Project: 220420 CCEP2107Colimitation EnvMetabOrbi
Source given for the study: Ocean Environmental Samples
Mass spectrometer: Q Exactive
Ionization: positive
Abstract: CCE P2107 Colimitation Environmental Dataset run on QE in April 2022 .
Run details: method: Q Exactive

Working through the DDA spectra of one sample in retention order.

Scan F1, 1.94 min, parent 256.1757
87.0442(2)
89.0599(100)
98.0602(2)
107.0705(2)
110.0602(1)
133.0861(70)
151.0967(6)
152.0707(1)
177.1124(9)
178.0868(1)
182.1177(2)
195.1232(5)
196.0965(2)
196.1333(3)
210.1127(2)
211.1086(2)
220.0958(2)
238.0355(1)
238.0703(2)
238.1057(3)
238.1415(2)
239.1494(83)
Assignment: pentaethylene glycol, OCCOCCOCCOCCOCCO; C10H22O6, [M+NH4]+. No standard was run. Likely class: Organooxygen compounds. Estimated probability 0.91.
Assigned peaks: m/z 89.0599 C4H9O2+ (piece *CCOCCO) | m/z 133.0861 C6H13O3+ (piece *CCOCCOCCO) | m/z 151.0967 C6H15O4+ (piece *OCCOCCOCCO) | m/z 177.1124 C8H17O4+ (piece *CCOCCOCCOCCO) | m/z 195.1232 C8H19O5+ (piece *OCCOCCOCCOCCO) | m/z 239.1494 C10H23O6+ (loss of NH3)
Candidates for C10H22O6 [M+NH4]+, with the chance of each: pentaethylene glycol, OCCOCCOCCOCCOCCO: 0.91 | not listed: 0.09

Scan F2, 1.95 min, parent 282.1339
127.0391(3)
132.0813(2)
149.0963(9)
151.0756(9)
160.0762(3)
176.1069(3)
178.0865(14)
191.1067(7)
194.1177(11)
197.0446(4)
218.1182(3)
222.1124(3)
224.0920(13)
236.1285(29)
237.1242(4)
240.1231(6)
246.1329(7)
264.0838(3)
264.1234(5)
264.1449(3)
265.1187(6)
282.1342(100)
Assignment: C14H20NO5+; most likely C14H19NO5 as [M+H]+. No structure assigned. Likely class: Carboxylic acids and derivatives. Estimated probability 0.93.
Assigned peaks: m/z 127.0391 C6H7O3+ | m/z 132.0813 C9H10N+ | m/z 149.0963 C10H13O+ | m/z 151.0756 C9H11O2+ | m/z 160.0762 C10H10NO+ | m/z 176.1069 C11H14NO+ | m/z 178.0865 C10H12NO2+ | m/z 191.1067 C12H15O2+ (loss of C2H5NO3) | m/z 194.1177 C11H16NO2+ (loss of C3H4O3) | m/z 197.0446 C9H9O5+ (loss of C5H11N) | m/z 218.1182 C13H16NO2+ (loss of CH2O2 + H2O) | m/z 222.1124 C12H16NO3+ (loss of C2H4O2) | m/z 224.0920 C11H14NO4+ (loss of C3H6O) | m/z 236.1285 C13H18NO3+ (loss of CH2O2) | m/z 240.1231 C12H18NO4+ (loss of C2H2O) | m/z 264.1234 C14H18NO4+ (loss of H2O) | m/z 282.1342 C14H20NO5+ precursor
Candidates for C14H19NO5 [M+H]+, with the chance of each: CC(=O)C=CC=C(C)C1CNC(C(=O)O)C1CC(=O)O (in silico): 0.22 | not listed: 0.78

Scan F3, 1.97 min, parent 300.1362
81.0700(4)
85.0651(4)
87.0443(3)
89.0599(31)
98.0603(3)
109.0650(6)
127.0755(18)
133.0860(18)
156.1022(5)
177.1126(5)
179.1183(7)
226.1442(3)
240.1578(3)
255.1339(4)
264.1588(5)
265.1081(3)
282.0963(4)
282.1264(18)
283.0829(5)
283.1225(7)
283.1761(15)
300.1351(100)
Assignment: Level 4: C14H22NO4P | [M+H]+.
Assigned peaks: m/z 81.0700 C6H9+ | m/z 85.0651 C5H9O+ | m/z 98.0603 C5H8NO+ | m/z 109.0650 C7H9O+ | m/z 282.1264 C14H21NO3P+ (loss of H2O) | m/z 300.1351 C14H23NO4P+ precursor

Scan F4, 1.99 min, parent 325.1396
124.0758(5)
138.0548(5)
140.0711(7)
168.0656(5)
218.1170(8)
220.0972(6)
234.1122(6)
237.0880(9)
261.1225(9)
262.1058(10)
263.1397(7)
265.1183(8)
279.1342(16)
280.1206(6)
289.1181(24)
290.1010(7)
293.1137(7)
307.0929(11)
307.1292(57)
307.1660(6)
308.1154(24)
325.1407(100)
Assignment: Ion formula C15H21N2O6+; adduct and structure open. Estimated probability 0.99.
Assigned peaks: m/z 124.0758 C7H10NO+ | m/z 138.0548 C7H8NO2+ | m/z 140.0711 C7H10NO2+ | m/z 168.0656 C8H10NO3+ | m/z 218.1170 C13H16NO2+ | m/z 220.0972 C12H14NO3+ | m/z 234.1122 C13H16NO3+ (loss of C2H5NO3) | m/z 237.0880 C11H13N2O4+ (loss of C4H8O2) | m/z 263.1397 C14H19N2O3+ (loss of CH2O3) | m/z 265.1183 C13H17N2O4+ (loss of C2H4O2) | m/z 279.1342 C14H19N2O4+ (loss of CH2O2) | m/z 289.1181 C15H17N2O4+ (loss of 2 H2O) | m/z 293.1137 C14H17N2O5+ (loss of CH4O) | m/z 307.1292 C15H19N2O5+ (loss of H2O) | m/z 325.1407 C15H21N2O6+ precursor

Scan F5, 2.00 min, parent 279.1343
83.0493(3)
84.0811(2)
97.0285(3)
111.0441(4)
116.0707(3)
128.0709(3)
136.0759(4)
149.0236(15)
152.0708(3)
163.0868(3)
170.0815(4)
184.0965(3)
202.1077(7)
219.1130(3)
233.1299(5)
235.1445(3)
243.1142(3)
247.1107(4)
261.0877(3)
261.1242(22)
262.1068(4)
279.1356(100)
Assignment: Ion formula C14H19N2O4+; adduct and structure open. Estimated probability 0.94.
Assigned peaks: m/z 83.0493 C5H7O+ | m/z 84.0811 C5H10N+ | m/z 97.0285 C5H5O2+ | m/z 111.0441 C6H7O2+ | m/z 116.0707 C5H10NO2+ | m/z 128.0709 C6H10NO2+ | m/z 136.0759 C8H10NO+ | m/z 149.0236 C8H5O3+ | m/z 152.0708 C8H10NO2+ | m/z 163.0868 C9H11N2O+ | m/z 170.0815 C8H12NO3+ | m/z 184.0965 C9H14NO3+ (loss of C5H5NO) | m/z 202.1077 C9H16NO4+ (loss of C5H3N) | m/z 219.1130 C12H15N2O2+ (loss of C2H4O2) | m/z 235.1445 C13H19N2O2+ (loss of CO2) | m/z 261.1242 C14H17N2O3+ (loss of H2O) | m/z 262.1068 C14H16NO4+ (loss of NH3) | m/z 279.1356 C14H19N2O4+ precursor

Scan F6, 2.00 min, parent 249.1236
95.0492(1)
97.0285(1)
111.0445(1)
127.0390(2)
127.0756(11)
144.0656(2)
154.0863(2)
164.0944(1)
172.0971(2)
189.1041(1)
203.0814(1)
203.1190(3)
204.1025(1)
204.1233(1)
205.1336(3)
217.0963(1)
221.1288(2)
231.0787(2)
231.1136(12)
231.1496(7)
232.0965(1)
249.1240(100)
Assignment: Ion formula C13H17N2O3+; adduct and structure open. Estimated probability 0.99.
Assigned peaks: m/z 95.0492 C6H7O+ | m/z 97.0285 C5H5O2+ | m/z 111.0445 C6H7O2+ | m/z 127.0390 C6H7O3+ | m/z 127.0756 C7H11O2+ | m/z 144.0656 C6H10NO3+ | m/z 154.0863 C8H12NO2+ (loss of C5H5NO) | m/z 172.0971 C8H14NO3+ (loss of C5H3N) | m/z 203.0814 C11H11N2O2+ (loss of C2H6O) | m/z 203.1190 C12H15N2O+ (loss of CH2O2) | m/z 204.1025 C12H14NO2+ (loss of CH3NO) | m/z 205.1336 C12H17N2O+ (loss of CO2) | m/z 221.1288 C12H17N2O2+ (loss of CO) | m/z 231.1136 C13H15N2O2+ (loss of H2O) | m/z 232.0965 C13H14NO3+ (loss of NH3) | m/z 249.1240 C13H17N2O3+ precursor

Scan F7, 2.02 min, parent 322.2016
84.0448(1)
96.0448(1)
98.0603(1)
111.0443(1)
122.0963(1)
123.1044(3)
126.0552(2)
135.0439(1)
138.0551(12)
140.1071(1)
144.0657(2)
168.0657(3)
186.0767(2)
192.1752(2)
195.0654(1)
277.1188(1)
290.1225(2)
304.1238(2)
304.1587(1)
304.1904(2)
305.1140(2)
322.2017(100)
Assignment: Ion formula C18H28NO4+; adduct and structure open. Estimated probability 0.99.
Assigned peaks: m/z 84.0448 C4H6NO+ | m/z 96.0448 C5H6NO+ | m/z 98.0603 C5H8NO+ | m/z 111.0443 C6H7O2+ | m/z 122.0963 C8H12N+ | m/z 126.0552 C6H8NO2+ | m/z 135.0439 C8H7O2+ | m/z 138.0551 C7H8NO2+ | m/z 140.1071 C8H14NO+ | m/z 144.0657 C6H10NO3+ | m/z 168.0657 C8H10NO3+ | m/z 186.0767 C8H12NO4+ | m/z 192.1752 C13H22N+ | m/z 195.0654 C10H11O4+ | m/z 304.1904 C18H26NO3+ (loss of H2O) | m/z 322.2017 C18H28NO4+ precursor

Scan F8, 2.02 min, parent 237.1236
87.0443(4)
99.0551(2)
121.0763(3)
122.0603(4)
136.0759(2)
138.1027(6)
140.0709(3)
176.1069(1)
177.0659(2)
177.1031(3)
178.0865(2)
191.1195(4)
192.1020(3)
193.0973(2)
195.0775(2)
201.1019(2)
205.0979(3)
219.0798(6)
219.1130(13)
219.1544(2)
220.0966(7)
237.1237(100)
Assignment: Ion formula C12H17N2O3+; adduct and structure open. Estimated probability 0.99.
Assigned peaks: m/z 87.0443 C4H7O2+ | m/z 99.0551 C4H7N2O+ | m/z 121.0763 C7H9N2+ | m/z 122.0603 C7H8NO+ | m/z 136.0759 C8H10NO+ | m/z 140.0709 C7H10NO2+ (loss of C5H7NO) | m/z 176.1069 C11H14NO+ (loss of CH3NO2) | m/z 177.0659 C9H9N2O2+ (loss of C3H8O) | m/z 177.1031 C10H13N2O+ (loss of C2H4O2) | m/z 178.0865 C10H12NO2+ (loss of C2H5NO) | m/z 192.1020 C11H14NO2+ (loss of CH3NO) | m/z 193.0973 C10H13N2O2+ (loss of C2H4O) | m/z 195.0775 C9H11N2O3+ (loss of C3H6) | m/z 201.1019 C12H13N2O+ (loss of 2 H2O) | m/z 205.0979 C11H13N2O2+ (loss of CH4O) | m/z 219.1130 C12H15N2O2+ (loss of H2O) | m/z 220.0966 C12H14NO3+ (loss of NH3) | m/z 237.1237 C12H17N2O3+ precursor

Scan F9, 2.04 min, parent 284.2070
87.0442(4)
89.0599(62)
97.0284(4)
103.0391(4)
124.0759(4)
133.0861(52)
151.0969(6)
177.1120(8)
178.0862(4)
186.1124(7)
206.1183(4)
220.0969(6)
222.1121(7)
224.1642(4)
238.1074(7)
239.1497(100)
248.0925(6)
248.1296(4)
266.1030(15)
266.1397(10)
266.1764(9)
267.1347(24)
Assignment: C12H30NO6+; most likely C12H26O6 as [M+NH4]+. No structure assigned. Likely class: Organooxygen compounds. Estimated probability 0.90.
Assigned peaks: m/z 87.0442 C4H7O2+ | m/z 89.0599 C4H9O2+ | m/z 103.0391 C4H7O3+ | m/z 133.0861 C6H13O3+ | m/z 151.0969 C6H15O4+ | m/z 186.1124 C9H16NO3+ (loss of C3H14O3) | m/z 239.1497 C10H23O6+ (loss of C2H7N)
Candidates for C12H26O6 [M+NH4]+, with the chance of each: 3,6,9,12,15-Pentaoxaheptadecan-1-ol, CCOCCOCCOCCOCCOCCO: 0.41 | not listed: 0.59

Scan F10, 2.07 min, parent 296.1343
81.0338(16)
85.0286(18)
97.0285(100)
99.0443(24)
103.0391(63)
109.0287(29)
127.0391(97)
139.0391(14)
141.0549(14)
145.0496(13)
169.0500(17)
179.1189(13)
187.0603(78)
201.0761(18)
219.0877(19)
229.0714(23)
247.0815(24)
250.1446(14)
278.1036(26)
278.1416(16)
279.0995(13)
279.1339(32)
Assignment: C11H22NO8+; most likely C11H18O8 as [M+NH4]+. No structure assigned. Estimated probability 0.95.
Assigned peaks: m/z 81.0338 C5H5O+ | m/z 85.0286 C4H5O2+ | m/z 97.0285 C5H5O2+ | m/z 99.0443 C5H7O2+ | m/z 103.0391 C4H7O3+ | m/z 109.0287 C6H5O2+ | m/z 127.0391 C6H7O3+ | m/z 139.0391 C7H7O3+ | m/z 141.0549 C7H9O3+ | m/z 145.0496 C6H9O4+ | m/z 169.0500 C8H9O4+ | m/z 187.0603 C8H11O5+ | m/z 201.0761 C9H13O5+ (loss of C2H9NO3) | m/z 229.0714 C10H13O6+ (loss of CH9NO2) | m/z 247.0815 C10H15O7+ (loss of CH7NO)

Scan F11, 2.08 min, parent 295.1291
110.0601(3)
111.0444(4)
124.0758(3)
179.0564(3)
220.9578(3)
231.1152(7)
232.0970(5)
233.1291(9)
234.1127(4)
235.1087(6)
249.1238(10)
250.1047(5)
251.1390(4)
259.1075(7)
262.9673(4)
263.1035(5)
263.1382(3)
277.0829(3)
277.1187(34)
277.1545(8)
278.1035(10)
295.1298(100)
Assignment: Ion formula C14H19N2O5+; adduct and structure open. Estimated probability 1.00.
Assigned peaks: m/z 110.0601 C6H8NO+ | m/z 111.0444 C6H7O2+ | m/z 124.0758 C7H10NO+ | m/z 232.0970 C13H14NO3+ (loss of CH5NO2) | m/z 233.1291 C13H17N2O2+ (loss of CH2O3) | m/z 234.1127 C13H16NO3+ (loss of CH3NO2) | m/z 235.1087 C12H15N2O3+ (loss of C2H4O2) | m/z 249.1238 C13H17N2O3+ (loss of CH2O2) | m/z 251.1390 C13H19N2O3+ (loss of CO2) | m/z 259.1075 C14H15N2O3+ (loss of 2 H2O) | m/z 263.1035 C13H15N2O4+ (loss of CH4O) | m/z 277.1187 C14H17N2O4+ (loss of H2O) | m/z 278.1035 C14H16NO5+ (loss of NH3) | m/z 295.1298 C14H19N2O5+ precursor

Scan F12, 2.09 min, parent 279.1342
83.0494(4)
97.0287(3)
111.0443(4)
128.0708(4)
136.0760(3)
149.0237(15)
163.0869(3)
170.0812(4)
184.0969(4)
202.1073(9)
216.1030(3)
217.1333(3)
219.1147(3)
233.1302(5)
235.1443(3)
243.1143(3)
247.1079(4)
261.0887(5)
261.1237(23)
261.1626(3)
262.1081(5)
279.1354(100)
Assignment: Ion formula C14H19N2O4+; adduct and structure open. Estimated probability 0.91.
Assigned peaks: m/z 83.0494 C5H7O+ | m/z 97.0287 C5H5O2+ | m/z 111.0443 C6H7O2+ | m/z 128.0708 C6H10NO2+ | m/z 136.0760 C8H10NO+ | m/z 149.0237 C8H5O3+ | m/z 163.0869 C9H11N2O+ | m/z 170.0812 C8H12NO3+ | m/z 184.0969 C9H14NO3+ (loss of C5H5NO) | m/z 202.1073 C9H16NO4+ (loss of C5H3N) | m/z 216.1030 C13H14NO2+ (loss of CH5NO2) | m/z 217.1333 C13H17N2O+ (loss of CH2O3) | m/z 235.1443 C13H19N2O2+ (loss of CO2) | m/z 247.1079 C13H15N2O3+ (loss of CH4O) | m/z 261.1237 C14H17N2O3+ (loss of H2O) | m/z 262.1081 C14H16NO4+ (loss of NH3) | m/z 279.1354 C14H19N2O4+ precursor

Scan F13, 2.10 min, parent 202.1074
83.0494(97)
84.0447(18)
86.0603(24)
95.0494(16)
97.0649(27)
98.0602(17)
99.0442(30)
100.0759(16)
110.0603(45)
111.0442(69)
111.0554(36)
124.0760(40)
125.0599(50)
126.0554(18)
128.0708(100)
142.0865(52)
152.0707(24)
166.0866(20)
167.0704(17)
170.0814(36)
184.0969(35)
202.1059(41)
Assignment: Ion formula C9H16NO4+; adduct and structure open. Estimated probability 1.00.
Assigned peaks: m/z 83.0494 C5H7O+ | m/z 84.0447 C4H6NO+ | m/z 86.0603 C4H8NO+ | m/z 95.0494 C6H7O+ | m/z 97.0649 C6H9O+ | m/z 98.0602 C5H8NO+ | m/z 99.0442 C5H7O2+ | m/z 100.0759 C5H10NO+ | m/z 110.0603 C6H8NO+ (loss of C3H8O3) | m/z 111.0442 C6H7O2+ (loss of C3H9NO2) | m/z 124.0760 C7H10NO+ (loss of C2H6O3) | m/z 125.0599 C7H9O2+ (loss of C2H7NO2) | m/z 126.0554 C6H8NO2+ (loss of C3H8O2) | m/z 128.0708 C6H10NO2+ (loss of C3H6O2) | m/z 142.0865 C7H12NO2+ (loss of C2H4O2) | m/z 152.0707 C8H10NO2+ (loss of CH6O2) | m/z 166.0866 C9H12NO2+ (loss of 2 H2O) | m/z 167.0704 C9H11O3+ (loss of H2O + NH3) | m/z 170.0814 C8H12NO3+ (loss of CH4O) | m/z 184.0969 C9H14NO3+ (loss of H2O) | m/z 202.1059 C9H16NO4+ precursor

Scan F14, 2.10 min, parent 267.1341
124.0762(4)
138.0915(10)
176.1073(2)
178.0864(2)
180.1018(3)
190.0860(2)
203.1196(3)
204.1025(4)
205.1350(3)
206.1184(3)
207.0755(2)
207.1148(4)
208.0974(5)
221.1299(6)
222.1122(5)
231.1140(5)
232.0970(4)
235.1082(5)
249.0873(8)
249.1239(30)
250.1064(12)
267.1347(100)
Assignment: Ion formula C13H19N2O4+; adduct and structure open. Estimated probability 0.95.
Assigned peaks: m/z 124.0762 C7H10NO+ | m/z 138.0915 C8H12NO+ | m/z 176.1073 C11H14NO+ (loss of C2H5NO3) | m/z 178.0864 C10H12NO2+ (loss of C3H7NO2) | m/z 180.1018 C10H14NO2+ (loss of C3H5NO2) | m/z 190.0860 C11H12NO2+ (loss of C2H7NO2) | m/z 204.1025 C12H14NO2+ (loss of CH5NO2) | m/z 206.1184 C12H16NO2+ (loss of CH3NO2) | m/z 208.0974 C11H14NO3+ (loss of C2H5NO) | m/z 222.1122 C12H16NO3+ (loss of CH3NO) | m/z 231.1140 C13H15N2O2+ (loss of 2 H2O) | m/z 232.0970 C13H14NO3+ (loss of H2O + NH3) | m/z 235.1082 C12H15N2O3+ (loss of CH4O) | m/z 249.1239 C13H17N2O3+ (loss of H2O) | m/z 267.1347 C13H19N2O4+ precursor

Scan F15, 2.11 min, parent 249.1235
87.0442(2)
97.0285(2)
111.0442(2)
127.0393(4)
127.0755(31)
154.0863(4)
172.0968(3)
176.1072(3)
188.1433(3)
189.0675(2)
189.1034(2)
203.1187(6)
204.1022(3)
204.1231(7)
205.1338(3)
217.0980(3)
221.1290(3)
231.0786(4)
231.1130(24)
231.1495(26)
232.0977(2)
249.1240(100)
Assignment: Ion formula C13H17N2O3+; adduct and structure open. Estimated probability 0.99.
Assigned peaks: m/z 87.0442 C4H7O2+ | m/z 97.0285 C5H5O2+ | m/z 111.0442 C6H7O2+ | m/z 127.0393 C6H7O3+ | m/z 127.0755 C7H11O2+ | m/z 154.0863 C8H12NO2+ (loss of C5H5NO) | m/z 172.0968 C8H14NO3+ (loss of C5H3N) | m/z 176.1072 C11H14NO+ (loss of C2H3NO2) | m/z 189.1034 C11H13N2O+ (loss of C2H4O2) | m/z 203.1187 C12H15N2O+ (loss of CH2O2) | m/z 204.1022 C12H14NO2+ (loss of CH3NO) | m/z 205.1338 C12H17N2O+ (loss of CO2) | m/z 217.0980 C12H13N2O2+ (loss of CH4O) | m/z 221.1290 C12H17N2O2+ (loss of CO) | m/z 231.1130 C13H15N2O2+ (loss of H2O) | m/z 232.0977 C13H14NO3+ (loss of NH3) | m/z 249.1240 C13H17N2O3+ precursor

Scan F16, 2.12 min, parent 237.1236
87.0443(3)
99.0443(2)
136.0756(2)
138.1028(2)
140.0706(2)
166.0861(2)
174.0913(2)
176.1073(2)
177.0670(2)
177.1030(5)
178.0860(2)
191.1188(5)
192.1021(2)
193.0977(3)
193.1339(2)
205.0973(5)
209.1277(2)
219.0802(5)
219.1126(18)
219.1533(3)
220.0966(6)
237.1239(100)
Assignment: Ion formula C12H17N2O3+; adduct and structure open. Estimated probability 0.99.
Assigned peaks: m/z 87.0443 C4H7O2+ | m/z 99.0443 C5H7O2+ | m/z 136.0756 C8H10NO+ | m/z 140.0706 C7H10NO2+ (loss of C5H7NO) | m/z 166.0861 C9H12NO2+ (loss of C3H5NO) | m/z 174.0913 C11H12NO+ (loss of CH5NO2) | m/z 176.1073 C11H14NO+ (loss of CH3NO2) | m/z 177.0670 C9H9N2O2+ (loss of C3H8O) | m/z 177.1030 C10H13N2O+ (loss of C2H4O2) | m/z 178.0860 C10H12NO2+ (loss of C2H5NO) | m/z 191.1188 C11H15N2O+ (loss of CH2O2) | m/z 192.1021 C11H14NO2+ (loss of CH3NO) | m/z 193.0977 C10H13N2O2+ (loss of C2H4O) | m/z 193.1339 C11H17N2O+ (loss of CO2) | m/z 205.0973 C11H13N2O2+ (loss of CH4O) | m/z 219.1126 C12H15N2O2+ (loss of H2O) | m/z 220.0966 C12H14NO3+ (loss of NH3) | m/z 237.1239 C12H17N2O3+ precursor

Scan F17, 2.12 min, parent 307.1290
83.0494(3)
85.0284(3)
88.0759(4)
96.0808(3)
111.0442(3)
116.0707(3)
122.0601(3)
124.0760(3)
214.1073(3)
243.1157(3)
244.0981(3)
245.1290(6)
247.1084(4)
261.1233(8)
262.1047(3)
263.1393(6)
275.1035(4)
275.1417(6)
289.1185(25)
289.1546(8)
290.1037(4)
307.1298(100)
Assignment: Ion formula C15H19N2O5+; adduct and structure open. Estimated probability 1.00.
Assigned peaks: m/z 83.0494 C5H7O+ | m/z 85.0284 C4H5O2+ | m/z 88.0759 C4H10NO+ | m/z 96.0808 C6H10N+ | m/z 111.0442 C6H7O2+ | m/z 116.0707 C5H10NO2+ | m/z 122.0601 C7H8NO+ | m/z 124.0760 C7H10NO+ | m/z 214.1073 C10H16NO4+ (loss of C5H3NO) | m/z 245.1290 C14H17N2O2+ (loss of CH2O3) | m/z 247.1084 C13H15N2O3+ (loss of C2H4O2) | m/z 261.1233 C14H17N2O3+ (loss of CH2O2) | m/z 263.1393 C14H19N2O3+ (loss of CO2) | m/z 275.1035 C14H15N2O4+ (loss of CH4O) | m/z 289.1185 C15H17N2O4+ (loss of H2O) | m/z 307.1298 C15H19N2O5+ precursor

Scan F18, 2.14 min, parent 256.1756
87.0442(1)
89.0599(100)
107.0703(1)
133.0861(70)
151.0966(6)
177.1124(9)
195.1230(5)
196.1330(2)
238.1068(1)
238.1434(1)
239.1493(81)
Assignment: pentaethylene glycol, OCCOCCOCCOCCOCCO; C10H22O6, [M+NH4]+. No standard was run. Likely class: Organooxygen compounds. Estimated probability 0.91.
Assigned peaks: m/z 89.0599 C4H9O2+ (piece *CCOCCO) | m/z 133.0861 C6H13O3+ (piece *CCOCCOCCO) | m/z 151.0966 C6H15O4+ (piece *OCCOCCOCCO) | m/z 177.1124 C8H17O4+ (piece *CCOCCOCCOCCO) | m/z 195.1230 C8H19O5+ (piece *OCCOCCOCCOCCO) | m/z 239.1493 C10H23O6+ (loss of NH3)
Candidates for C10H22O6 [M+NH4]+, with the chance of each: pentaethylene glycol, OCCOCCOCCOCCOCCO: 0.91 | not listed: 0.09

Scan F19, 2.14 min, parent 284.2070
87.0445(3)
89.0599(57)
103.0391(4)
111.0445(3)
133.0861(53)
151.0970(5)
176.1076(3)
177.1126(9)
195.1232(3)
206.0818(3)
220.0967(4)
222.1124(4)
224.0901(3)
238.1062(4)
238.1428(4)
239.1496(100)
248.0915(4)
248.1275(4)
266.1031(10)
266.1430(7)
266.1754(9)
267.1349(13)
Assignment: C12H30NO6+; most likely C12H26O6 as [M+NH4]+. No structure assigned. Likely class: Organooxygen compounds. Estimated probability 0.91.
Assigned peaks: m/z 89.0599 C4H9O2+ | m/z 103.0391 C4H7O3+ | m/z 133.0861 C6H13O3+ | m/z 151.0970 C6H15O4+ | m/z 239.1496 C10H23O6+ (loss of C2H7N)
Candidates for C12H26O6 [M+NH4]+, with the chance of each: 3,6,9,12,15-Pentaoxaheptadecan-1-ol, CCOCCOCCOCCOCCOCCO: 0.41 | not listed: 0.59

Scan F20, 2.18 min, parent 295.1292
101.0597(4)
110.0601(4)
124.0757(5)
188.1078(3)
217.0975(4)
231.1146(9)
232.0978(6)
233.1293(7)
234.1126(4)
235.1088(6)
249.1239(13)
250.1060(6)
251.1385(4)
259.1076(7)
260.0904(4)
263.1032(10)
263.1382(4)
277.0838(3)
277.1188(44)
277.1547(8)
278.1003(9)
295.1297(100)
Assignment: Ion formula C14H19N2O5+; adduct and structure open. Estimated probability 1.00.
Assigned peaks: m/z 101.0597 C5H9O2+ | m/z 110.0601 C6H8NO+ | m/z 124.0757 C7H10NO+ | m/z 188.1078 C12H14NO+ | m/z 217.0975 C12H13N2O2+ (loss of C2H6O3) | m/z 232.0978 C13H14NO3+ (loss of CH5NO2) | m/z 233.1293 C13H17N2O2+ (loss of CH2O3) | m/z 234.1126 C13H16NO3+ (loss of CH3NO2) | m/z 235.1088 C12H15N2O3+ (loss of C2H4O2) | m/z 249.1239 C13H17N2O3+ (loss of CH2O2) | m/z 251.1385 C13H19N2O3+ (loss of CO2) | m/z 259.1076 C14H15N2O3+ (loss of 2 H2O) | m/z 263.1032 C13H15N2O4+ (loss of CH4O) | m/z 277.1188 C14H17N2O4+ (loss of H2O) | m/z 295.1297 C14H19N2O5+ precursor
